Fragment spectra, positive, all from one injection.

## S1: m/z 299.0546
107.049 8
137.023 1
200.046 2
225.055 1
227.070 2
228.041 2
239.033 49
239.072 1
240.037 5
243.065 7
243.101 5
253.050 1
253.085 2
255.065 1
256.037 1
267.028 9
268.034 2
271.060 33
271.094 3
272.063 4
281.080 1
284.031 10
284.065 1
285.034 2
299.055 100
Composition C16H11O6+; not identified further. Possibly formed in the source. Confidence 0.96. Retention 9.8 min.

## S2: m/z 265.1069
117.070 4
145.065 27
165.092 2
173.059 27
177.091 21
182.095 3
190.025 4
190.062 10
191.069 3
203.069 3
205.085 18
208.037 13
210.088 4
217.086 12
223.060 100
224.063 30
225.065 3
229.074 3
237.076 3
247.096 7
Peaks explained: 223.060 C11H11O5+, 173.059 C11H9O2+, 145.065 C10H9O+. Composition C14H17O5+; not identified further. Confidence 0.98. Retention 9.9 min.
Possible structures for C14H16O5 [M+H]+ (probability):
CC=CC(=O)c1c(OC)cc(OC)c(C(C)=O)c1O (in silico) 11%
5,6,7-trimethoxy-3-prop-2-enyl-3H-2-benzofuran-1-one, C=CCC1OC(=O)c2c1cc(OC)c(OC)c2OC 6%
not listed 83%

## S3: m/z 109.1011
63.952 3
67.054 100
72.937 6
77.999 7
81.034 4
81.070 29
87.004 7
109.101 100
Composition C8H13+; not identified further. Confidence 1.00. Retention 9.8 min.

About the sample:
The study covers: Aspergillaceae sp., Meruliaceae sp.
Mass spectrometer: Q Exactive Plus
Run details: extract: 50/50 methanol/water; material: unwetted wood shavings
Dataset: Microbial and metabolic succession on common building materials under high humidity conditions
Keywords: metabolomics, built environment, wood
